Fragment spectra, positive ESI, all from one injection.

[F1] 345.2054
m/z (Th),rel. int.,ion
345.206,47,C21H29O4+ precursor
327.232,60,
327.195,33,
175.112,35,C12H15O+ loss of C9H14O3
161.096,31,C11H13O+ loss of C10H16O3
159.117,34,C12H15+ loss of C9H14O4
149.096,43,C10H13O+ loss of C11H16O3
147.080,34,C10H11O+ loss of C11H18O3
145.101,30,C11H13+
131.086,61,C10H11+
129.070,29,C10H9+
123.081,61,C8H11O+
121.065,29,C8H9O+
117.070,35,C9H9+
107.086,37,C8H11+
107.049,39,C7H7O+
105.070,38,C8H9+
93.070,33,C7H9+
81.070,42,C6H9+
79.055,28,C6H7+
71.050,100,C4H7O+
67.055,31,C5H7+
Call: The ion is C21H29O4+. Retention time: 9.6 min.

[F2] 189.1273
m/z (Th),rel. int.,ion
189.127,100,C13H17O+ precursor
171.117,16,C13H15+ loss of H2O
171.080,4,
161.132,11,C12H17+ loss of CO
161.096,9,C11H13O+ loss of C2H4
147.117,7,C11H15+ loss of C2H2O
147.080,14,C10H11O+ loss of C3H6
145.101,15,C11H13+ loss of C2H4O
143.086,11,C11H11+ loss of C2H6O
133.101,11,C10H13+ loss of C3H4O
133.065,11,C9H9O+ loss of C4H8
129.070,12,C10H9+ loss of C3H8O
119.086,13,C9H11+ loss of C4H6O
117.070,5,C9H9+ loss of C4H8O
107.086,4,C8H11+ loss of C5H6O
107.049,4,C7H7O+ loss of C6H10
105.070,10,C8H9+ loss of C5H8O
95.086,4,C7H11+ loss of C6H6O
93.070,3,C7H9+ loss of C6H8O
91.055,10,C7H7+ loss of C6H10O
81.070,3,C6H9+ loss of C7H8O
67.055,3,C5H7+ loss of C8H10O
Call: The ion is C13H17O+. Retention time: 9.4 min.

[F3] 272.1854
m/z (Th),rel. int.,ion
255.159,32,C14H23O4+ loss of NH3
237.148,2,
195.138,100,C12H19O2+ loss of C2H7NO2
193.159,2,
191.143,2,
151.148,2,
Call: The ion is C14H26NO4+. Retention time: 9.5 min.

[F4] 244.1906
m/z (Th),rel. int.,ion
227.164,4,
226.180,100,C13H24NO2+ loss of H2O
209.153,3,
208.169,3,
198.185,9,C12H24NO+ loss of CH2O2
191.143,3,
181.159,9,C12H21O+ loss of CH5NO2
180.175,30,C12H22N+ loss of CH2O2 + H2O
173.132,5,C13H17+ loss of H9NO3
163.148,18,C12H19+ loss of CH7NO3
121.101,3,
111.081,2,
109.102,4,
107.086,4,
97.102,3,
95.086,5,C7H11+ loss of C6H15NO3
83.086,4,C6H11+ loss of C7H15NO3
81.070,6,C6H9+ loss of C7H17NO3
Call: Likely formula C13H25NO3 ([M+H]+, ion C13H26NO3+). Class: Fatty Acyls. Retention time: 9.4 min.
Structure candidates for C13H25NO3 [M+H]+, most likely first: 21% 13-amino-13-oxotridecanoic acid, NC(=O)CCCCCCCCCCCC(=O)O (in silico); 79% not listed

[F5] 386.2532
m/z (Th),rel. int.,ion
137.060,34,C8H9O2+
133.101,34,C10H13+
123.081,28,C8H11O+
121.101,30,
119.086,44,C9H11+
111.081,29,C7H11O+
107.086,41,C8H11+
107.049,34,C7H7O+
105.070,48,C8H9+
97.065,29,C6H9O+
95.086,77,C7H11+
95.050,47,C6H7O+
93.070,51,C7H9+
91.055,41,C7H7+
83.086,43,C6H11+
81.070,100,C6H9+
81.034,71,C5H5O+
80.948,33,
79.055,53,C6H7+
69.071,32,C5H9+
67.055,66,C5H7+
55.055,30,C4H7+
Call: The ion is C20H36NO6+. Retention time: 9.3 min.

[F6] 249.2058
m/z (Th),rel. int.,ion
231.174,10,
213.164,3,
189.164,3,
163.112,3,
161.096,7,
147.117,4,
135.117,4,
133.101,5,C10H13+ loss of C3H16O4
121.101,9,
119.086,3,
115.112,4,
109.101,3,
109.065,3,
107.086,8,C8H11+ loss of C5H18O4
95.086,5,C7H11+ loss of C6H18O4
93.070,6,C7H9+ loss of C6H20O4
81.070,3,
79.055,3,
71.050,4,C4H7O+ loss of C9H22O3
59.050,100,C3H7O+ loss of C10H22O3
57.071,15,C4H9+ loss of C9H20O4
57.034,4,C3H5O+ loss of C10H24O3
Call: Likely formula C13H28O4 ([M+H]+, ion C13H29O4+). Class: Organooxygen compounds. Retention time: 9.5 min.

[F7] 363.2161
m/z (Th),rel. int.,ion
363.215,52,C21H31O5+ precursor
345.206,30,
327.195,31,
219.138,83,C14H19O2+ loss of C7H12O3
217.158,37,C15H21O+ loss of C6H10O4
215.143,59,C15H19O+ loss of C6H12O4
191.143,100,C13H19O+ loss of C8H12O4
177.127,29,C12H17O+ loss of C9H14O4
167.070,30,C9H11O3+ loss of C12H20O2
137.060,26,C8H9O2+
129.055,30,C6H9O3+
125.060,24,C7H9O2+
121.065,24,C8H9O+
113.096,69,C7H13O+
111.081,31,C7H11O+
111.044,44,C6H7O2+
107.049,63,C7H7O+
101.060,26,C5H9O2+
95.086,30,C7H11+
85.102,64,C6H13+
81.070,25,C6H9+
79.055,24,C6H7+
Call: The ion is C21H31O5+. Retention time: 9.5 min.

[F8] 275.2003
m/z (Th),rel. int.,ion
275.200,100,C18H27O2+ precursor
257.190,49,C18H25O+ loss of H2O
239.179,30,C18H23+ loss of 2 H2O
229.195,13,C17H25+ loss of CH2O2
215.179,15,C16H23+ loss of C2H4O2
191.143,15,C13H19O+ loss of C5H8O
189.127,19,C13H17O+ loss of C5H10O
187.148,14,C14H19+ loss of C4H8O2
173.132,30,C13H17+ loss of C5H10O2
171.117,50,C13H15+ loss of C5H12O2
161.132,17,C12H17+ loss of C6H10O2
159.117,15,C12H15+ loss of C6H12O2
147.117,15,C11H15+ loss of C7H12O2
145.101,17,C11H13+ loss of C7H14O2
133.101,27,C10H13+ loss of C8H14O2
131.086,14,C10H11+ loss of C8H16O2
119.086,17,C9H11+ loss of C9H16O2
109.101,12,C8H13+ loss of C10H14O2
105.070,11,C8H9+ loss of C10H18O2
95.086,13,C7H11+ loss of C11H16O2
81.070,13,C6H9+ loss of C12H18O2
71.050,19,C4H7O+
Call: The ion is C18H27O2+. Retention time: 9.4 min.

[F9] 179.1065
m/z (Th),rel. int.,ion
179.107,100,C11H15O2+ precursor
161.132,10,
161.096,99,C11H13O+ loss of H2O
151.112,15,C10H15O+ loss of CO
143.085,12,C11H11+ loss of 2 H2O
137.060,9,C8H9O2+ loss of C3H6
135.080,9,C9H11O+ loss of C2H4O
133.101,48,C10H13+ loss of CH2O2
133.065,7,C9H9O+ loss of C2H6O
121.065,20,C8H9O+ loss of C3H6O
119.086,70,C9H11+ loss of C2H4O2
117.070,8,C9H9+ loss of C2H6O2
109.065,6,C7H9O+ loss of C4H6O
105.070,13,C8H9+ loss of C3H6O2
95.086,6,C7H11+ loss of C4H4O2
95.050,17,C6H7O+ loss of C5H8O
91.055,21,C7H7+ loss of C4H8O2
83.050,6,C5H7O+ loss of C6H8O
81.070,8,C6H9+ loss of C5H6O2
79.055,6,C6H7+ loss of C5H8O2
67.055,9,C5H7+ loss of C6H8O2
59.050,48,C3H7O+ loss of C8H8O
Call: The ion is C11H15O2+. Retention time: 9.3 min.

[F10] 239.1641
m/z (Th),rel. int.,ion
221.154,27,C14H21O2+ loss of H2O
203.143,33,C14H19O+ loss of 2 H2O
185.132,100,C14H17+ loss of 3 H2O
175.148,72,C13H19+ loss of CH2O2 + H2O
161.132,31,C12H17+ loss of C2H6O3
159.117,32,C12H15+ loss of C2H8O3
143.085,23,C11H11+ loss of C3H12O3
137.096,34,C9H13O+ loss of C5H10O2
133.101,22,C10H13+ loss of C4H10O3
131.086,19,C10H11+ loss of C4H12O3
123.081,21,C8H11O+ loss of C6H12O2
121.101,31,
119.086,100,C9H11+ loss of C5H12O3
107.086,27,C8H11+ loss of C6H12O3
97.065,28,C6H9O+ loss of C8H14O2
95.086,31,C7H11+ loss of C7H12O3
93.070,51,C7H9+ loss of C7H14O3
91.055,24,C7H7+ loss of C7H16O3
85.065,24,C5H9O+ loss of C9H14O2
81.070,36,C6H9+ loss of C8H14O3
79.055,23,C6H7+ loss of C8H16O3
67.055,30,C5H7+ loss of C9H16O3
Call: The ion is C14H23O3+. Retention time: 9.4 min.

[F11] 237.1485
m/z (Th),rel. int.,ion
237.148,95,C14H21O3+ precursor
219.138,96,C14H19O2+ loss of H2O
201.127,98,C14H17O+ loss of 2 H2O
195.117,71,
191.143,74,C13H19O+ loss of CH2O2
183.117,57,C14H15+ loss of 3 H2O
181.101,71,
173.133,100,C13H17+ loss of CH2O2 + H2O
159.117,41,C12H15+ loss of C2H6O3
135.081,52,C9H11O+ loss of C5H10O2
131.086,56,C10H11+ loss of C4H10O3
123.081,53,C8H11O+ loss of C6H10O2
121.101,47,
119.086,41,C9H11+ loss of C5H10O3
117.070,46,C9H9+ loss of C5H12O3
109.101,45,C8H13+ loss of C6H8O3
107.086,47,C8H11+ loss of C6H10O3
95.086,70,C7H11+ loss of C7H10O3
93.070,41,C7H9+ loss of C7H12O3
91.055,49,C7H7+ loss of C7H14O3
81.070,80,C6H9+ loss of C8H12O3
67.055,48,C5H7+ loss of C9H14O3
Call: The ion is C14H21O3+. Retention time: 9.5 min.

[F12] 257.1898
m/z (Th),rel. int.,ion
257.190,100,C18H25O+ precursor
239.179,27,C18H23+ loss of H2O
213.163,10,C16H21+ loss of C2H4O
211.148,4,C16H19+ loss of C2H6O
201.127,7,C14H17O+ loss of C4H8
197.132,9,C15H17+ loss of C3H8O
187.148,5,C14H19+ loss of C4H6O
183.117,12,C14H15+ loss of C4H10O
173.132,18,C13H17+ loss of C5H8O
173.096,9,C12H13O+ loss of C6H12
171.117,42,C13H15+ loss of C5H10O
169.101,6,C13H13+ loss of C5H12O
159.117,6,C12H15+ loss of C6H10O
157.101,9,C12H13+ loss of C6H12O
145.101,9,C11H13+ loss of C7H12O
131.086,6,C10H11+ loss of C8H14O
129.070,20,C10H9+ loss of C8H16O
117.070,4,C9H9+ loss of C9H16O
82.945,4,
80.948,15,
71.050,4,C4H7O+ loss of C14H18
57.071,4,C4H9+
Call: The ion is C18H25O+. Co-elutes with F8, which gives this ion as a fragment: possibly formed in the source. Retention time: 9.4 min.

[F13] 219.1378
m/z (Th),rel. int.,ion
219.138,100,C14H19O2+ precursor
201.164,7,
201.127,41,C14H17O+ loss of H2O
183.117,27,C14H15+ loss of 2 H2O
177.091,19,C11H13O2+ loss of C3H6
173.132,27,C13H17+ loss of CH2O2
173.096,11,C12H13O+ loss of C2H6O
159.117,34,C12H15+ loss of C2H4O2
159.080,7,C11H11O+ loss of C3H8O
157.101,15,C12H13+ loss of C2H6O2
145.101,11,C11H13+ loss of C3H6O2
141.070,9,C11H9+ loss of C3H10O2
135.080,17,C9H11O+ loss of C5H8O
131.086,19,C10H11+ loss of C4H8O2
123.081,7,C8H11O+ loss of C6H8O
119.086,15,C9H11+ loss of C5H8O2
117.070,13,C9H9+ loss of C5H10O2
105.070,12,C8H9+ loss of C6H10O2
91.055,20,C7H7+ loss of C7H12O2
81.070,7,C6H9+ loss of C8H10O2
79.055,8,C6H7+ loss of C8H12O2
67.055,9,C5H7+ loss of C9H12O2
Call: The ion is C14H19O2+. Retention time: 9.3 min.

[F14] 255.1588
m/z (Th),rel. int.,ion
255.159,7,C14H23O4+ precursor
237.163,5,
195.138,100,C12H19O2+ loss of C2H4O2
193.159,4,
191.143,5,C13H19O+ loss of CH2O2 + H2O
185.096,5,C13H13O+ loss of CH10O3
175.148,3,
171.117,4,
169.101,3,
167.143,6,C11H19O+ loss of C3H4O3
151.148,8,C11H19+ loss of C3H4O4
149.132,6,C11H17+ loss of C3H6O4
139.075,31,C8H11O2+ loss of C6H12O2
137.096,5,C9H13O+ loss of C5H10O3
135.081,4,
125.060,3,
111.081,3,
109.101,10,C8H13+ loss of C6H10O4
98.985,17,
95.086,4,
80.948,7,
57.071,17,C4H9+ loss of C10H14O4
Call: The ion is C14H23O4+. Retention time: 9.5 min.

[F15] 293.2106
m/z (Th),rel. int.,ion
293.211,100,C18H29O3+ precursor
275.201,53,C18H27O2+ loss of H2O
257.190,30,C18H25O+ loss of 2 H2O
191.143,21,C13H19O+ loss of C5H10O2
173.132,32,C13H17+ loss of C5H12O3
171.117,26,
163.112,23,C11H15O+ loss of C7H14O2
147.117,20,C11H15+ loss of C7H14O3
145.101,22,C11H13+ loss of C7H16O3
137.096,24,C9H13O+ loss of C9H16O2
133.101,31,C10H13+ loss of C8H16O3
131.086,22,C10H11+ loss of C8H18O3
123.081,30,C8H11O+ loss of C10H18O2
121.101,22,
119.086,23,C9H11+ loss of C9H18O3
111.081,28,C7H11O+ loss of C11H18O2
101.060,57,C5H9O2+ loss of C13H20O
95.086,29,C7H11+ loss of C11H18O3
85.065,32,C5H9O+
81.070,32,C6H9+
71.050,27,C4H7O+
67.055,20,C5H7+
Call: The ion is C18H29O3+. Retention time: 9.5 min.

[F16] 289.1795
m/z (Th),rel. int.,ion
289.179,100,C18H25O3+ precursor
271.169,43,
253.159,12,C18H21O+ loss of 2 H2O
243.174,35,C17H23O+ loss of CH2O2
203.107,32,C13H15O2+ loss of C5H10O
201.127,21,C14H17O+ loss of C4H8O2
187.112,18,C13H15O+ loss of C5H10O2
185.096,15,C13H13O+ loss of C5H12O2
183.117,15,C14H15+ loss of C4H10O3
175.112,18,C12H15O+ loss of C6H10O2
173.096,12,C12H13O+ loss of C6H12O2
161.096,24,C11H13O+ loss of C7H12O2
157.101,12,C12H13+ loss of C6H12O3
149.096,36,C10H13O+ loss of C8H12O2
143.085,13,C11H11+ loss of C7H14O3
131.086,14,C10H11+ loss of C8H14O3
123.081,64,C8H11O+ loss of C10H14O2
119.086,18,C9H11+ loss of C9H14O3
117.070,19,C9H9+ loss of C9H16O3
91.055,15,C7H7+ loss of C11H18O3
81.070,23,C6H9+
71.050,46,C4H7O+
Call: The ion is C18H25O3+. Retention time: 9.6 min.

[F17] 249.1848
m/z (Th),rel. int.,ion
249.185,42,C16H25O2+ precursor
231.174,30,C16H23O+ loss of H2O
225.043,5,
213.164,5,C16H21+ loss of 2 H2O
203.179,5,C15H23+ loss of CH2O2
189.164,6,C14H21+ loss of C2H4O2
161.096,13,C11H13O+ loss of C5H12O
147.117,6,C11H15+ loss of C5H10O2
135.117,5,C10H15+ loss of C6H10O2
133.101,6,C10H13+ loss of C6H12O2
121.101,11,
119.086,6,C9H11+ loss of C7H14O2
109.065,4,C7H9O+ loss of C9H16O
107.086,9,C8H11+ loss of C8H14O2
95.086,8,C7H11+ loss of C9H14O2
93.070,7,C7H9+ loss of C9H16O2
81.070,8,C6H9+ loss of C10H16O2
80.948,4,
79.055,4,C6H7+ loss of C10H18O2
59.050,100,C3H7O+ loss of C13H18O
57.071,16,C4H9+ loss of C12H16O2
57.034,4,
Call: The ion is C16H25O2+. Retention time: 9.5 min.

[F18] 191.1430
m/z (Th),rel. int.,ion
191.143,100,C13H19O+ precursor
173.132,46,C13H17+ loss of H2O
173.096,19,
163.148,6,C12H19+ loss of CO
163.112,5,C11H15O+ loss of C2H4
149.096,5,C10H13O+ loss of C3H6
149.023,6,
147.117,10,C11H15+ loss of C2H4O
145.101,15,C11H13+ loss of C2H6O
135.117,5,C10H15+ loss of C3H4O
131.086,26,C10H11+ loss of C3H8O
121.101,8,
117.070,7,C9H9+ loss of C4H10O
107.086,12,C8H11+ loss of C5H8O
107.049,16,C7H7O+ loss of C6H12
105.070,5,C8H9+ loss of C5H10O
95.086,7,C7H11+ loss of C6H8O
93.070,10,C7H9+ loss of C6H10O
91.055,8,C7H7+ loss of C6H12O
81.070,8,C6H9+ loss of C7H10O
79.055,6,C6H7+ loss of C7H12O
67.055,7,C5H7+ loss of C8H12O
Call: The ion is C13H19O+. Retention time: 9.2 min.

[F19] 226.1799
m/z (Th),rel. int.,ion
226.180,99,C13H24NO2+ precursor
208.169,7,C13H22NO+ loss of H2O
198.185,17,C12H24NO+ loss of CO
181.159,21,C12H21O+ loss of CH3NO
180.175,100,C12H22N+ loss of CH2O2
173.132,14,C13H17+ loss of 2 H2O + NH3
163.148,54,C12H19+ loss of CH5NO2
124.112,10,C8H14N+ loss of C5H10O2
121.101,17,
114.092,8,C6H12NO+ loss of C7H12O
111.081,9,C7H11O+ loss of C6H13NO
107.086,19,C8H11+ loss of C5H13NO2
100.076,7,C5H10NO+ loss of C8H14O
97.102,20,C7H13+ loss of C6H11NO2
97.065,9,C6H9O+ loss of C7H15NO
95.086,26,C7H11+ loss of C6H13NO2
93.070,9,C7H9+ loss of C6H15NO2
83.086,28,C6H11+ loss of C7H13NO2
81.070,29,C6H9+ loss of C7H15NO2
69.071,9,C5H9+ loss of C8H15NO2
67.055,10,C5H7+ loss of C8H17NO2
57.071,7,C4H9+ loss of C9H15NO2
Call: The ion is C13H24NO2+. Retention time: 9.4 min.

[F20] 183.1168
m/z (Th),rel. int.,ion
183.117,100,C14H15+ precursor
165.127,9,
165.091,3,
155.143,9,
155.085,9,C12H11+ loss of C2H4
147.117,5,
141.070,33,C11H9+ loss of C3H6
137.132,20,
137.096,4,
129.070,3,C10H9+ loss of C4H6
123.117,5,
123.081,4,
117.070,5,C9H9+ loss of C5H6
111.081,17,
109.101,4,
95.086,19,C7H11+ loss of C7H4
85.065,3,
83.086,5,C6H11+ loss of C8H4
81.070,22,C6H9+ loss of C8H6
69.071,5,C5H9+ loss of C9H6
67.055,8,C5H7+ loss of C9H8
57.034,8,
Call: The ion is C14H15+. Retention time: 9.5 min.

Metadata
Species named by the depositors: Bathymodiolus antarcticus|1684310
Mass spectrometer: Q Exactive
Preparation in this study: Gill filament tissue extracts analysed by UPLC-MS/MS on a Q Exactive.
This injection: material: gill filament
Title: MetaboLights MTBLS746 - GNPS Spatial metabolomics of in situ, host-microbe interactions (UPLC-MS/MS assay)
Tags: GNPS Metabolomics MetaboLights
Repository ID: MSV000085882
